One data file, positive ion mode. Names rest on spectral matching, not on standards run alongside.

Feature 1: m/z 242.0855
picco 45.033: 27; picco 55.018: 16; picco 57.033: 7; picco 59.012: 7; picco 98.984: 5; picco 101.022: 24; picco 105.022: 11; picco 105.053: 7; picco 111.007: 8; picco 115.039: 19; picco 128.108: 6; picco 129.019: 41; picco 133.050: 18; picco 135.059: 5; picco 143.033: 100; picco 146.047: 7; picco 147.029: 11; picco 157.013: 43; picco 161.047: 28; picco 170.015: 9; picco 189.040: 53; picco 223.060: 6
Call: Ion C7H16NO8+, likely [M+NH4]+ of C7H12O8; structure open. Retention 1.8 min.
Assigned peaks: 45.033 = C2H5O+ (loss of C5H11NO7) | 55.018 = C3H3O+ (loss of C4H13NO7) | 57.033 = C3H5O+ (loss of C4H11NO7) | 59.012 = C2H3O2+ (loss of C5H13NO6) | 101.022 = C4H5O3+ (loss of C3H11NO5) | 111.007 = C5H3O3+ (loss of C2H13NO5) | 115.039 = C5H7O3+ (loss of C2H9NO5) | 129.019 = C5H5O4+ (loss of C2H11NO4) | 133.050 = C5H9O4+ (loss of C2H7NO4) | 143.033 = C6H7O4+ (loss of CH9NO4) | 147.029 = C5H7O5+ (loss of C2H9NO3) | 157.013 = C6H5O5+ (loss of CH11NO3) | 189.040 = C7H9O6+ (loss of 2 H2O + NH3)

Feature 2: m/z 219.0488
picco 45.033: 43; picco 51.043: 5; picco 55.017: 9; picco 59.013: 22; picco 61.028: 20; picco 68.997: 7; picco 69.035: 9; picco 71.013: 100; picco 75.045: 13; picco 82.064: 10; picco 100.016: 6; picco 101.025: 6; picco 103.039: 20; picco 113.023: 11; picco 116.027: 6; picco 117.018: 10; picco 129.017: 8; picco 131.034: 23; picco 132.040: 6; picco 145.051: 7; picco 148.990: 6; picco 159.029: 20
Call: Ion C8H11O7+, likely [M+H]+ of C8H10O7; structure open. Retention 2.2 min.
Assigned peaks: 45.033 = C2H5O+ (loss of C6H6O6) | 55.017 = C3H3O+ (loss of C5H8O6) | 59.013 = C2H3O2+ (loss of C6H8O5) | 61.028 = C2H5O2+ (loss of C6H6O5) | 68.997 = C3HO2+ (loss of C5H10O5) | 71.013 = C3H3O2+ (loss of C5H8O5) | 75.045 = C3H7O2+ (loss of C5H4O5) | 103.039 = C4H7O3+ (loss of C4H4O4) | 113.023 = C5H5O3+ (loss of C3H6O4) | 117.018 = C4H5O4+ (loss of C4H6O3) | 129.017 = C5H5O4+ (loss of C3H6O3) | 131.034 = C5H7O4+ (loss of C3H4O3) | 159.029 = C6H7O5+ (loss of C2H4O2)
Ranked candidates for C8H10O7 [M+H]+: dimethyl (2S,3S)-3-hydroxy-5-oxooxolane-2,3-dicarboxylate, COC(=O)C1OC(=O)CC1(O)C(=O)OC (in silico), p=0.07 | COC(=O)C(O)C1OC(=O)C(OC)=C1O (in silico), p=0.03 | something else, p=0.90

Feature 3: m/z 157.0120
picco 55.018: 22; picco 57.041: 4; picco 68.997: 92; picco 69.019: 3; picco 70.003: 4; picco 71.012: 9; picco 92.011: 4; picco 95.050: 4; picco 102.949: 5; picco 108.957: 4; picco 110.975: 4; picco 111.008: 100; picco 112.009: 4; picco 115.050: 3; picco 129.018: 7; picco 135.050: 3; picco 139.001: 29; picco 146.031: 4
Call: Ion formula C6H5O5+; adduct and structure open. May be an in-source fragment. Retention 2.1 min.
Assigned peaks: 55.018 = C3H3O+ (loss of C3H2O4) | 68.997 = C3HO2+ (loss of C3H4O3) | 71.012 = C3H3O2+ (loss of C3H2O3) | 111.008 = C5H3O3+ (loss of CH2O2) | 129.018 = C5H5O4+ (loss of CO)

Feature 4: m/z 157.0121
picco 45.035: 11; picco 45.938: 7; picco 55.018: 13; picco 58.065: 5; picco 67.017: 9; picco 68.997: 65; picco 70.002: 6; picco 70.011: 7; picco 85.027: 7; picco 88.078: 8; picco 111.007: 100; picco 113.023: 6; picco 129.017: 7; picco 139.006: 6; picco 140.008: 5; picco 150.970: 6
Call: Ion formula C6H5O5+; adduct and structure open. May be an in-source fragment. Retention 2.1 min.
Assigned peaks: 55.018 = C3H3O+ (loss of C3H2O4) | 67.017 = C4H3O+ (loss of C2H2O4) | 68.997 = C3HO2+ (loss of C3H4O3) | 111.007 = C5H3O3+ (loss of CH2O2) | 113.023 = C5H5O3+ (loss of CO2) | 129.017 = C5H5O4+ (loss of CO)

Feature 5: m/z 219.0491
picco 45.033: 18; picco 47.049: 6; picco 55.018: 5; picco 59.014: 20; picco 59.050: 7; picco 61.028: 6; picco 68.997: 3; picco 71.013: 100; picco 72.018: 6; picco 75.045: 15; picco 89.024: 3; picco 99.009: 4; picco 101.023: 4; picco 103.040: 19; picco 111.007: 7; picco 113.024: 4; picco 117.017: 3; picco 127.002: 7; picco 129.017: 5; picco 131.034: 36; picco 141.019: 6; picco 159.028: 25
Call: Ion C8H11O7+, likely [M+H]+ of C8H10O7; structure open. Retention 2.2 min.
Assigned peaks: 45.033 = C2H5O+ (loss of C6H6O6) | 47.049 = C2H7O+ (loss of C6H4O6) | 55.018 = C3H3O+ (loss of C5H8O6) | 59.014 = C2H3O2+ (loss of C6H8O5) | 59.050 = C3H7O+ (loss of C5H4O6) | 61.028 = C2H5O2+ (loss of C6H6O5) | 71.013 = C3H3O2+ (loss of C5H8O5) | 75.045 = C3H7O2+ (loss of C5H4O5) | 101.023 = C4H5O3+ (loss of C4H6O4) | 103.040 = C4H7O3+ (loss of C4H4O4) | 111.007 = C5H3O3+ (loss of C3H8O4) | 127.002 = C5H3O4+ (loss of C3H8O3) | 131.034 = C5H7O4+ (loss of C3H4O3) | 141.019 = C6H5O4+ (loss of C2H6O3) | 159.028 = C6H7O5+ (loss of C2H4O2)
Ranked candidates for C8H10O7 [M+H]+: dimethyl (2S,3S)-3-hydroxy-5-oxooxolane-2,3-dicarboxylate, COC(=O)C1OC(=O)CC1(O)C(=O)OC (in silico), p=0.07 | COC(=O)C(O)C1OC(=O)C(OC)=C1O (in silico), p=0.03 | something else, p=0.90

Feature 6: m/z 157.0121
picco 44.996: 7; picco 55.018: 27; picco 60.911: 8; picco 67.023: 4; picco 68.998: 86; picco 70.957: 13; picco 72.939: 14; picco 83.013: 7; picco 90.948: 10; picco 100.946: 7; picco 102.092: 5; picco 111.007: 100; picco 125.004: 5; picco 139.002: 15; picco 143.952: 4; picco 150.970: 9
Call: Ion formula C6H5O5+; adduct and structure open. May be an in-source fragment. Retention 2.1 min.
Assigned peaks: 55.018 = C3H3O+ (loss of C3H2O4) | 68.998 = C3HO2+ (loss of C3H4O3) | 83.013 = C4H3O2+ (loss of C2H2O3) | 111.007 = C5H3O3+ (loss of CH2O2)

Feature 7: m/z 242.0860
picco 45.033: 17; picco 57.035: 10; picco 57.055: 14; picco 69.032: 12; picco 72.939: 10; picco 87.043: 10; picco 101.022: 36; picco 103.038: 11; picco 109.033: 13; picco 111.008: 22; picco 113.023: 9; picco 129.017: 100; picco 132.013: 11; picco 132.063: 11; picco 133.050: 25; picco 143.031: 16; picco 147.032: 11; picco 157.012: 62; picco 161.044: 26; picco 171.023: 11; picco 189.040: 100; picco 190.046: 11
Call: Ion C7H16NO8+, likely [M+NH4]+ of C7H12O8; structure open. Retention 1.5 min.
Assigned peaks: 45.033 = C2H5O+ (loss of C5H11NO7) | 103.038 = C4H7O3+ (loss of C3H9NO5) | 111.008 = C5H3O3+ (loss of C2H13NO5) | 113.023 = C5H5O3+ (loss of C2H11NO5) | 129.017 = C5H5O4+ (loss of C2H11NO4) | 133.050 = C5H9O4+ (loss of C2H7NO4) | 157.012 = C6H5O5+ (loss of CH11NO3) | 161.044 = C6H9O5+ (loss of CH7NO3) | 189.040 = C7H9O6+ (loss of 2 H2O + NH3)

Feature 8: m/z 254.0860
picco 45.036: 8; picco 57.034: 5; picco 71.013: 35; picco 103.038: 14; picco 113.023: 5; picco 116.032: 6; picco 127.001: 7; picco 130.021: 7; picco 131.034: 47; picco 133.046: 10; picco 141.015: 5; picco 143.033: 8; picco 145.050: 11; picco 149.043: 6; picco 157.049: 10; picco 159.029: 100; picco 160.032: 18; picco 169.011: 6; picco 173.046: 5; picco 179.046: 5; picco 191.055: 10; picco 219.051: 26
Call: Ion C8H16NO8+, likely [M+NH4]+ of C8H12O8; structure open. Retention 2.2 min.
Assigned peaks: 57.034 = C3H5O+ (loss of C5H11NO7) | 71.013 = C3H3O2+ (loss of C5H13NO6) | 103.038 = C4H7O3+ (loss of C4H9NO5) | 113.023 = C5H5O3+ (loss of C3H11NO5) | 127.001 = C5H3O4+ (loss of C3H13NO4) | 131.034 = C5H7O4+ (loss of C3H9NO4) | 143.033 = C6H7O4+ (loss of C2H9NO4) | 157.049 = C7H9O4+ (loss of CH7NO4) | 159.029 = C6H7O5+ (loss of C2H9NO3) | 191.055 = C7H11O6+ (loss of CH5NO2)
Ranked candidates for C8H12O8 [M+NH4]+: COC(=O)C(O)C(O)(CC(=O)O)C(=O)OC, p=0.11 | COC(=O)C1OC(O)C(O)OC1C(=O)OC (in silico), p=0.04 | something else, p=0.85

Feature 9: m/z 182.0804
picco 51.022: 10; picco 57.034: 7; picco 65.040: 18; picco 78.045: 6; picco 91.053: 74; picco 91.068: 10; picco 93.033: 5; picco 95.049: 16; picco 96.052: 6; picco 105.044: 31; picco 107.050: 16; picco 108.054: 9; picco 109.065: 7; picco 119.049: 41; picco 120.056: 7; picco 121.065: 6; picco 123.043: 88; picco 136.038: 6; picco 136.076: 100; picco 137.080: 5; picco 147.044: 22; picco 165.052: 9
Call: Level 3: C9H11NO3 | [M+H]+ | Tyrosine or isomer | c1cc(O)ccc1CC(N)C(=O)O. Retention 2.2 min.
Assigned peaks: 91.053 = C7H7+ (loss of C2H5NO3) | 95.049 = C6H7O+ (loss of C3H5NO2) | 109.065 = C7H9O+ (loss of C2H3NO2) | 119.049 = C8H7O+ (loss of CH5NO2) | 121.065 = C8H9O+ (loss of CH3NO2) | 123.043 = C7H7O2+ (loss of C2H5NO) | 136.076 = C8H10NO+ (loss of CH2O2) | 147.044 = C9H7O2+ (loss of H2O + NH3)

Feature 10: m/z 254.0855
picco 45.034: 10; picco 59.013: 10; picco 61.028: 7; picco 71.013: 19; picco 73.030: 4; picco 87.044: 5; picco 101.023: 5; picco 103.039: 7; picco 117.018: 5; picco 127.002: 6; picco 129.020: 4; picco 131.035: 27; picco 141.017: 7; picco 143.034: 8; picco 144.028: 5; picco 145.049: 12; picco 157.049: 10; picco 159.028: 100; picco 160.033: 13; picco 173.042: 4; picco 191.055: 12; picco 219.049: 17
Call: Ion C8H16NO8+, likely [M+NH4]+ of C8H12O8; structure open. Retention 2.2 min.
Assigned peaks: 45.034 = C2H5O+ | 59.013 = C2H3O2+ (loss of C6H13NO6) | 61.028 = C2H5O2+ (loss of C6H11NO6) | 71.013 = C3H3O2+ (loss of C5H13NO6) | 87.044 = C4H7O2+ (loss of C4H9NO6) | 101.023 = C4H5O3+ (loss of C4H11NO5) | 103.039 = C4H7O3+ (loss of C4H9NO5) | 117.018 = C4H5O4+ (loss of C4H11NO4) | 127.002 = C5H3O4+ (loss of C3H13NO4) | 131.035 = C5H7O4+ (loss of C3H9NO4) | 141.017 = C6H5O4+ (loss of C2H11NO4) | 143.034 = C6H7O4+ (loss of C2H9NO4) | 145.049 = C6H9O4+ (loss of C2H7NO4) | 157.049 = C7H9O4+ (loss of CH7NO4) | 159.028 = C6H7O5+ (loss of C2H9NO3) | 191.055 = C7H11O6+ (loss of CH5NO2) | 219.049 = C8H11O7+ (loss of H2O + NH3)
Ranked candidates for C8H12O8 [M+NH4]+: COC(=O)C(O)C(O)(CC(=O)O)C(=O)OC, p=0.11 | COC(=O)C1OC(O)C(O)OC1C(=O)OC (in silico), p=0.04 | something else, p=0.85

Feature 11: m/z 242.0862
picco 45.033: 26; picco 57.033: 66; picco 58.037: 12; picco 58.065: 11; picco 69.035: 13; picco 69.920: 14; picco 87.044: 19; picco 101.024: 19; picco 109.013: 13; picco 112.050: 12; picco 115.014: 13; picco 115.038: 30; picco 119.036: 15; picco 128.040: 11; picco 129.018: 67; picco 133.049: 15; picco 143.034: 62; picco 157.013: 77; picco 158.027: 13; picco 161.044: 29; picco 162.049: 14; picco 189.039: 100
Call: Ion C7H16NO8+, likely [M+NH4]+ of C7H12O8; structure open. Retention 1.4 min.
Assigned peaks: 45.033 = C2H5O+ (loss of C5H11NO7) | 57.033 = C3H5O+ (loss of C4H11NO7) | 87.044 = C4H7O2+ (loss of C3H9NO6) | 101.024 = C4H5O3+ (loss of C3H11NO5) | 109.013 = C2H5O5+ (loss of C5H11NO3) | 115.038 = C5H7O3+ (loss of C2H9NO5) | 129.018 = C5H5O4+ (loss of C2H11NO4) | 133.049 = C5H9O4+ (loss of C2H7NO4) | 143.034 = C6H7O4+ (loss of CH9NO4) | 157.013 = C6H5O5+ (loss of CH11NO3) | 161.044 = C6H9O5+ (loss of CH7NO3) | 189.039 = C7H9O6+ (loss of 2 H2O + NH3)

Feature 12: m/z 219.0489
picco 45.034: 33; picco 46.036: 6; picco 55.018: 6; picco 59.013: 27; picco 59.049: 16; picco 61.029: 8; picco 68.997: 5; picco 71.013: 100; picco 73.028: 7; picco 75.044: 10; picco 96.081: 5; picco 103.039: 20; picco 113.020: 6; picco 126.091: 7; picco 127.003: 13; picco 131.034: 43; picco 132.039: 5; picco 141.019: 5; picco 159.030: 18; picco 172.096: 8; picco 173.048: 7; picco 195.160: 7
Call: Ion C8H11O7+, likely [M+H]+ of C8H10O7; structure open. Retention 2.2 min.
Assigned peaks: 45.034 = C2H5O+ (loss of C6H6O6) | 55.018 = C3H3O+ (loss of C5H8O6) | 59.013 = C2H3O2+ (loss of C6H8O5) | 59.049 = C3H7O+ (loss of C5H4O6) | 61.029 = C2H5O2+ (loss of C6H6O5) | 68.997 = C3HO2+ (loss of C5H10O5) | 71.013 = C3H3O2+ (loss of C5H8O5) | 73.028 = C3H5O2+ (loss of C5H6O5) | 75.044 = C3H7O2+ (loss of C5H4O5) | 103.039 = C4H7O3+ (loss of C4H4O4) | 127.003 = C5H3O4+ (loss of C3H8O3) | 131.034 = C5H7O4+ (loss of C3H4O3)
Ranked candidates for C8H10O7 [M+H]+: dimethyl (2S,3S)-3-hydroxy-5-oxooxolane-2,3-dicarboxylate, COC(=O)C1OC(=O)CC1(O)C(=O)OC (in silico), p=0.07 | COC(=O)C(O)C1OC(=O)C(OC)=C1O (in silico), p=0.03 | something else, p=0.90

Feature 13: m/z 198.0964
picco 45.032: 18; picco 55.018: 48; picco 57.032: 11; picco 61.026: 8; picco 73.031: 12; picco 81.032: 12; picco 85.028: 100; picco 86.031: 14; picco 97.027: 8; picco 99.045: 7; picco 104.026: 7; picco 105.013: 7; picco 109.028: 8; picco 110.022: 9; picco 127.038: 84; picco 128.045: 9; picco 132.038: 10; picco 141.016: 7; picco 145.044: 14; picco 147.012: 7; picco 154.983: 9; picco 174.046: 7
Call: Ion formula C6H16NO6+; adduct and structure open. Retention 1.3 min.
Assigned peaks: 55.018 = C3H3O+ (loss of C3H13NO5) | 85.028 = C4H5O2+ (loss of C2H11NO4) | 97.027 = C5H5O2+ (loss of CH11NO4) | 109.028 = C6H5O2+ (loss of H11NO4) | 127.038 = C6H7O3+ (loss of H9NO3)

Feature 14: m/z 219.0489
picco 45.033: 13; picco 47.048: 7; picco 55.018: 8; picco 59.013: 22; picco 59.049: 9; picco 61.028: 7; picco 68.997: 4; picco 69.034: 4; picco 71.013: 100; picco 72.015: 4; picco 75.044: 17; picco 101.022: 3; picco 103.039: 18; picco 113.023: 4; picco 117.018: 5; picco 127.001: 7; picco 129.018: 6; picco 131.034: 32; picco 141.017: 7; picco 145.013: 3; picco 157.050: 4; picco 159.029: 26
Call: Ion C8H11O7+, likely [M+H]+ of C8H10O7; structure open. Retention 2.2 min.
Assigned peaks: 45.033 = C2H5O+ (loss of C6H6O6) | 47.048 = C2H7O+ (loss of C6H4O6) | 55.018 = C3H3O+ (loss of C5H8O6) | 59.013 = C2H3O2+ (loss of C6H8O5) | 59.049 = C3H7O+ (loss of C5H4O6) | 61.028 = C2H5O2+ (loss of C6H6O5) | 71.013 = C3H3O2+ (loss of C5H8O5) | 75.044 = C3H7O2+ (loss of C5H4O5) | 103.039 = C4H7O3+ (loss of C4H4O4) | 117.018 = C4H5O4+ (loss of C4H6O3) | 129.018 = C5H5O4+ (loss of C3H6O3) | 131.034 = C5H7O4+ (loss of C3H4O3) | 141.017 = C6H5O4+ (loss of C2H6O3) | 157.050 = C7H9O4+ (loss of CH2O3) | 159.029 = C6H7O5+ (loss of C2H4O2)
Ranked candidates for C8H10O7 [M+H]+: dimethyl (2S,3S)-3-hydroxy-5-oxooxolane-2,3-dicarboxylate, COC(=O)C1OC(=O)CC1(O)C(=O)OC (in silico), p=0.07 | COC(=O)C(O)C1OC(=O)C(OC)=C1O (in silico), p=0.03 | something else, p=0.90

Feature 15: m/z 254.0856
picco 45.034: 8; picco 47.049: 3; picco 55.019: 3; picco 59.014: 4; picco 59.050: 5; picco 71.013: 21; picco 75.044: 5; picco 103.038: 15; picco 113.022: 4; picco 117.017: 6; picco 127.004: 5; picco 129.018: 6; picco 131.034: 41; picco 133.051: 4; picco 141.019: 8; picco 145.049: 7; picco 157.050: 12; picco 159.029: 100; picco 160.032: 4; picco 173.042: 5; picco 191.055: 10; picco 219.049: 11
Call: Ion C8H16NO8+, likely [M+NH4]+ of C8H12O8; structure open. Retention 2.3 min.
Assigned peaks: 45.034 = C2H5O+ | 59.050 = C3H7O+ (loss of C5H9NO7) | 71.013 = C3H3O2+ (loss of C5H13NO6) | 75.044 = C3H7O2+ (loss of C5H9NO6) | 103.038 = C4H7O3+ (loss of C4H9NO5) | 113.022 = C5H5O3+ (loss of C3H11NO5) | 117.017 = C4H5O4+ (loss of C4H11NO4) | 129.018 = C5H5O4+ (loss of C3H11NO4) | 131.034 = C5H7O4+ (loss of C3H9NO4) | 141.019 = C6H5O4+ (loss of C2H11NO4) | 145.049 = C6H9O4+ (loss of C2H7NO4) | 157.050 = C7H9O4+ (loss of CH7NO4) | 159.029 = C6H7O5+ (loss of C2H9NO3) | 191.055 = C7H11O6+ (loss of CH5NO2) | 219.049 = C8H11O7+ (loss of H2O + NH3)
Ranked candidates for C8H12O8 [M+NH4]+: COC(=O)C(O)C(O)(CC(=O)O)C(=O)OC, p=0.11 | COC(=O)C1OC(O)C(O)OC1C(=O)OC (in silico), p=0.04 | something else, p=0.85

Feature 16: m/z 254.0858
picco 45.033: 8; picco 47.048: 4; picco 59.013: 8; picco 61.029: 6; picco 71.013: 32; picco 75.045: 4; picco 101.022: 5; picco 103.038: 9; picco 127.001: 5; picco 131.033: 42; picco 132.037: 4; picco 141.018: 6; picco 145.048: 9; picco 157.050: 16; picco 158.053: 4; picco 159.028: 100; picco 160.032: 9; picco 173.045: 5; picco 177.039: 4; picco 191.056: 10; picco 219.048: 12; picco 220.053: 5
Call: Ion C8H16NO8+, likely [M+NH4]+ of C8H12O8; structure open. Retention 2.3 min.
Assigned peaks: 45.033 = C2H5O+ | 59.013 = C2H3O2+ (loss of C6H13NO6) | 61.029 = C2H5O2+ (loss of C6H11NO6) | 71.013 = C3H3O2+ (loss of C5H13NO6) | 101.022 = C4H5O3+ (loss of C4H11NO5) | 103.038 = C4H7O3+ (loss of C4H9NO5) | 131.033 = C5H7O4+ (loss of C3H9NO4) | 141.018 = C6H5O4+ (loss of C2H11NO4) | 145.048 = C6H9O4+ (loss of C2H7NO4) | 157.050 = C7H9O4+ (loss of CH7NO4) | 159.028 = C6H7O5+ (loss of C2H9NO3) | 173.045 = C7H9O5+ (loss of CH7NO3)
Ranked candidates for C8H12O8 [M+NH4]+: COC(=O)C(O)C(O)(CC(=O)O)C(=O)OC, p=0.11 | COC(=O)C1OC(O)C(O)OC1C(=O)OC (in silico), p=0.04 | something else, p=0.85

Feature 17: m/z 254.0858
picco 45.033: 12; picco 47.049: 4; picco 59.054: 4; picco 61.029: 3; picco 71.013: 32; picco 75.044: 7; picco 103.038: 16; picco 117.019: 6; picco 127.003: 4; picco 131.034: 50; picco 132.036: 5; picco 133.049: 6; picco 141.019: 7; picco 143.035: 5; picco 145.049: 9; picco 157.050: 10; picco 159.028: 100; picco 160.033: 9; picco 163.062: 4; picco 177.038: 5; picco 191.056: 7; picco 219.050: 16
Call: Ion C8H16NO8+, likely [M+NH4]+ of C8H12O8; structure open. Retention 2.3 min.
Assigned peaks: 45.033 = C2H5O+ | 47.049 = C2H7O+ | 71.013 = C3H3O2+ (loss of C5H13NO6) | 75.044 = C3H7O2+ (loss of C5H9NO6) | 103.038 = C4H7O3+ (loss of C4H9NO5) | 117.019 = C4H5O4+ (loss of C4H11NO4) | 131.034 = C5H7O4+ (loss of C3H9NO4) | 133.049 = C5H9O4+ (loss of C3H7NO4) | 141.019 = C6H5O4+ (loss of C2H11NO4) | 145.049 = C6H9O4+ (loss of C2H7NO4) | 157.050 = C7H9O4+ (loss of CH7NO4) | 159.028 = C6H7O5+ (loss of C2H9NO3) | 177.038 = C6H9O6+ (loss of C2H7NO2) | 191.056 = C7H11O6+ (loss of CH5NO2) | 219.050 = C8H11O7+ (loss of H2O + NH3)
Ranked candidates for C8H12O8 [M+NH4]+: COC(=O)C(O)C(O)(CC(=O)O)C(=O)OC, p=0.11 | COC(=O)C1OC(O)C(O)OC1C(=O)OC (in silico), p=0.04 | something else, p=0.85

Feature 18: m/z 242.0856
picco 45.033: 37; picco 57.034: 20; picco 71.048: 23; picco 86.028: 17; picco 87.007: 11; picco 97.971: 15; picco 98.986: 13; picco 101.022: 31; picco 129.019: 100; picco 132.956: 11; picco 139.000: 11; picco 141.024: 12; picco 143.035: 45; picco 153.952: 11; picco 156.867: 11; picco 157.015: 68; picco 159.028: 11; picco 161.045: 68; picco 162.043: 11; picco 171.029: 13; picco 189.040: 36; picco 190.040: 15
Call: Ion C7H16NO8+, likely [M+NH4]+ of C7H12O8; structure open. Retention 1.7 min.
Assigned peaks: 45.033 = C2H5O+ (loss of C5H11NO7) | 57.034 = C3H5O+ (loss of C4H11NO7) | 71.048 = C4H7O+ (loss of C3H9NO7) | 87.007 = C3H3O3+ (loss of C4H13NO5) | 101.022 = C4H5O3+ (loss of C3H11NO5) | 129.019 = C5H5O4+ (loss of C2H11NO4) | 159.028 = C6H7O5+ (loss of CH9NO3) | 161.045 = C6H9O5+ (loss of CH7NO3) | 171.029 = C7H7O5+ (loss of H9NO3) | 189.040 = C7H9O6+ (loss of 2 H2O + NH3)

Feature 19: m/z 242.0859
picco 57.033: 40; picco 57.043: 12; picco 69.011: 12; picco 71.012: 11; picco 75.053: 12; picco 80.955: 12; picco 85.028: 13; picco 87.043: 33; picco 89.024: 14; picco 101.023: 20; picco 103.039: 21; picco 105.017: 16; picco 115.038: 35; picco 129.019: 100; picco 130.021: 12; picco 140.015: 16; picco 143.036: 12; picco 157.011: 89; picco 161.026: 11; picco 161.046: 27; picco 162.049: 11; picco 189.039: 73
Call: Ion C7H16NO8+, likely [M+NH4]+ of C7H12O8; structure open. Retention 1.7 min.
Assigned peaks: 57.033 = C3H5O+ (loss of C4H11NO7) | 71.012 = C3H3O2+ (loss of C4H13NO6) | 85.028 = C4H5O2+ (loss of C3H11NO6) | 87.043 = C4H7O2+ (loss of C3H9NO6) | 89.024 = C3H5O3+ (loss of C4H11NO5) | 101.023 = C4H5O3+ (loss of C3H11NO5) | 103.039 = C4H7O3+ (loss of C3H9NO5) | 105.017 = C3H5O4+ (loss of C4H11NO4) | 115.038 = C5H7O3+ (loss of C2H9NO5) | 129.019 = C5H5O4+ (loss of C2H11NO4) | 189.039 = C7H9O6+ (loss of 2 H2O + NH3)

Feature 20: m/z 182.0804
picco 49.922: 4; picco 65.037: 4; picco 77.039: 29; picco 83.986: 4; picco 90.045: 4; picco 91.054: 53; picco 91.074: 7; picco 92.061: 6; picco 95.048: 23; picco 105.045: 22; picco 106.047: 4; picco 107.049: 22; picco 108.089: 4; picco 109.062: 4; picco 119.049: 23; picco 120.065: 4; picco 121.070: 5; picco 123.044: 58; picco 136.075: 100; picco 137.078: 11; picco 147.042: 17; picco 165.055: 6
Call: Formula C9H11NO3, ion [M+H]+. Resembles Tyrosine (NC(Cc1ccc(O)cc1)C(=O)O) but not peak for peak; possibly an isomer. Retention 2.2 min.
Assigned peaks: 77.039 = C6H5+ (loss of C3H7NO3) | 91.054 = C7H7+ (loss of C2H5NO3) | 107.049 = C7H7O+ (loss of C2H5NO2) | 119.049 = C8H7O+ (loss of CH5NO2) | 123.044 = C7H7O2+ (loss of C2H5NO) | 136.075 = C8H10NO+ (loss of CH2O2) | 165.055 = C9H9O3+ (loss of NH3)

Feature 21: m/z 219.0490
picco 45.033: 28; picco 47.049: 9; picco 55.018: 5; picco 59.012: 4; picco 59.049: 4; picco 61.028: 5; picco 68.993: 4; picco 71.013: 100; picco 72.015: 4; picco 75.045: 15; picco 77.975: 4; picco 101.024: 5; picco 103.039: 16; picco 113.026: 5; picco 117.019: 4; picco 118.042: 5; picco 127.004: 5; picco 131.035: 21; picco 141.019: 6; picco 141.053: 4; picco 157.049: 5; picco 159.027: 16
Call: Ion C8H11O7+, likely [M+H]+ of C8H10O7; structure open. Retention 2.2 min.
Assigned peaks: 45.033 = C2H5O+ (loss of C6H6O6) | 47.049 = C2H7O+ (loss of C6H4O6) | 55.018 = C3H3O+ (loss of C5H8O6) | 59.012 = C2H3O2+ (loss of C6H8O5) | 59.049 = C3H7O+ (loss of C5H4O6) | 61.028 = C2H5O2+ (loss of C6H6O5) | 71.013 = C3H3O2+ (loss of C5H8O5) | 101.024 = C4H5O3+ (loss of C4H6O4) | 103.039 = C4H7O3+ (loss of C4H4O4) | 117.019 = C4H5O4+ (loss of C4H6O3) | 157.049 = C7H9O4+ (loss of CH2O3)
Ranked candidates for C8H10O7 [M+H]+: dimethyl (2S,3S)-3-hydroxy-5-oxooxolane-2,3-dicarboxylate, COC(=O)C1OC(=O)CC1(O)C(=O)OC (in silico), p=0.07 | COC(=O)C(O)C1OC(=O)C(OC)=C1O (in silico), p=0.03 | something else, p=0.90

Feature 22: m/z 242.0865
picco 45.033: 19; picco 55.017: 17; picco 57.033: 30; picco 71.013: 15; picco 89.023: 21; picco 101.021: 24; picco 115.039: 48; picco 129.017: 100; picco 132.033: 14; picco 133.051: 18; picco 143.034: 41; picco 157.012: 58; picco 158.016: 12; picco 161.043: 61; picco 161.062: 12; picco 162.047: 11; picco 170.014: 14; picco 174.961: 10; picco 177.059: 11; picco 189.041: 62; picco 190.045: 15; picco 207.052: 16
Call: Ion C7H16NO8+, likely [M+NH4]+ of C7H12O8; structure open. Retention 1.5 min.
Assigned peaks: 45.033 = C2H5O+ (loss of C5H11NO7) | 55.017 = C3H3O+ (loss of C4H13NO7) | 57.033 = C3H5O+ (loss of C4H11NO7) | 71.013 = C3H3O2+ (loss of C4H13NO6) | 89.023 = C3H5O3+ (loss of C4H11NO5) | 115.039 = C5H7O3+ (loss of C2H9NO5) | 129.017 = C5H5O4+ (loss of C2H11NO4) | 143.034 = C6H7O4+ (loss of CH9NO4) | 157.012 = C6H5O5+ (loss of CH11NO3) | 161.043 = C6H9O5+ (loss of CH7NO3)

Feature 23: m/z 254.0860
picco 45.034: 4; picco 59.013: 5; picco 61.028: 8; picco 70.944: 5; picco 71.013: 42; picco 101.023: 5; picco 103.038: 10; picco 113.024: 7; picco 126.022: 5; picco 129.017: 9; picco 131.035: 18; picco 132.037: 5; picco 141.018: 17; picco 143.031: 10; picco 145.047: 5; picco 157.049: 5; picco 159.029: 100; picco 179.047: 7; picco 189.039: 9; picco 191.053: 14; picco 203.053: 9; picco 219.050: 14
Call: Ion C8H16NO8+, likely [M+NH4]+ of C8H12O8; structure open. Retention 2.2 min.
Assigned peaks: 45.034 = C2H5O+ | 59.013 = C2H3O2+ (loss of C6H13NO6) | 61.028 = C2H5O2+ (loss of C6H11NO6) | 71.013 = C3H3O2+ (loss of C5H13NO6) | 101.023 = C4H5O3+ (loss of C4H11NO5) | 103.038 = C4H7O3+ (loss of C4H9NO5) | 113.024 = C5H5O3+ (loss of C3H11NO5) | 129.017 = C5H5O4+ (loss of C3H11NO4) | 141.018 = C6H5O4+ (loss of C2H11NO4) | 157.049 = C7H9O4+ (loss of CH7NO4) | 159.029 = C6H7O5+ (loss of C2H9NO3) | 189.039 = C7H9O6+ (loss of CH7NO2) | 219.050 = C8H11O7+ (loss of H2O + NH3)
Ranked candidates for C8H12O8 [M+NH4]+: COC(=O)C(O)C(O)(CC(=O)O)C(=O)OC, p=0.11 | COC(=O)C1OC(O)C(O)OC1C(=O)OC (in silico), p=0.04 | something else, p=0.85

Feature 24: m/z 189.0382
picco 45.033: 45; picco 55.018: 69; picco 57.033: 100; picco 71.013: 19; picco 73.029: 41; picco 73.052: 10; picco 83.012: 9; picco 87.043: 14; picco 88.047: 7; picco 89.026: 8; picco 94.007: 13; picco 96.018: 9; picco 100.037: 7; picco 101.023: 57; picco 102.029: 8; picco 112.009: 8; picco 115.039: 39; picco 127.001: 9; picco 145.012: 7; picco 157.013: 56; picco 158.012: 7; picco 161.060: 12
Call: Ion C7H9O6+, likely [M+H]+ of C7H8O6; structure open. Retention 1.8 min.
Assigned peaks: 45.033 = C2H5O+ (loss of C5H4O5) | 55.018 = C3H3O+ (loss of C4H6O5) | 57.033 = C3H5O+ (loss of C4H4O5) | 71.013 = C3H3O2+ (loss of C4H6O4) | 73.029 = C3H5O2+ (loss of C4H4O4) | 83.012 = C4H3O2+ (loss of C3H6O4) | 101.023 = C4H5O3+ (loss of C3H4O3) | 115.039 = C5H7O3+ (loss of C2H2O3) | 127.001 = C5H3O4+ (loss of C2H6O2) | 145.012 = C5H5O5+ (loss of C2H4O) | 157.013 = C6H5O5+ (loss of CH4O)
Ranked candidates for C7H8O6 [M+H]+: 5-(1-hydroxy-2-methoxyethyl)oxolane-2,3,4-trione, COCC(O)C1OC(=O)C(=O)C1=O, p=0.05 | COC1=C(O)C(=O)OC1C(=O)CO (in silico), p=0.04 | COC(=O)C1OC(=O)C(O)=C1OC (in silico), p=0.04 | something else, p=0.87

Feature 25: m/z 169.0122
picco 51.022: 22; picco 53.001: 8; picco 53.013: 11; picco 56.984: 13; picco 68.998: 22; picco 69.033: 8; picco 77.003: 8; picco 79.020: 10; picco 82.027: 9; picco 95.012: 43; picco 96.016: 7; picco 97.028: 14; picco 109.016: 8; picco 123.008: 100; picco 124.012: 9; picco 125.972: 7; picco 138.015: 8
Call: Ion C7H5O5+, likely [M+H]+ of C7H4O5; structure open. Retention 2.2 min.
Assigned peaks: 51.022 = C4H3+ (loss of C3H2O5) | 53.001 = C3HO+ (loss of C4H4O4) | 68.998 = C3HO2+ (loss of C4H4O3) | 69.033 = C4H5O+ (loss of C3O4) | 95.012 = C5H3O2+ (loss of C2H2O3) | 97.028 = C5H5O2+ (loss of C2O3)
Ranked candidates for C7H4O5 [M+H]+: 3-(2,5-dioxofuran-3-yl)prop-2-enoic acid, O=C(O)C=CC1=CC(=O)OC1=O, p=0.19 | 6-formyl-4-oxopyran-2-carboxylic acid, O=Cc1cc(=O)cc(C(=O)O)o1, p=0.06 | O=Cc1cc(C(=O)O)oc(=O)c1 (in silico), p=0.05 | O=Cc1ccc(C(=O)O)oc1=O (in silico), p=0.03 | something else, p=0.67

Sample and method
Source: Nepenthes x ventrata
Mass spectrometer: Bruker Daltonics maXis series
Preparation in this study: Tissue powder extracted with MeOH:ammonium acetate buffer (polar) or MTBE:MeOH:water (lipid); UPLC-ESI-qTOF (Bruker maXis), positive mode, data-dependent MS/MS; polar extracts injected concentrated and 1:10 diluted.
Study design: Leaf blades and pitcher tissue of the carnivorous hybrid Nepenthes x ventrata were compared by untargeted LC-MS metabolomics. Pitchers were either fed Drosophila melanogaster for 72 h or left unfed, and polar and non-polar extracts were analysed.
This injection: time: 72 h; method: concentrated injection, positive mode; material: leaf blade; extract: polar (methanol buffer); treatment: fed Drosophila melanogaster
Dataset: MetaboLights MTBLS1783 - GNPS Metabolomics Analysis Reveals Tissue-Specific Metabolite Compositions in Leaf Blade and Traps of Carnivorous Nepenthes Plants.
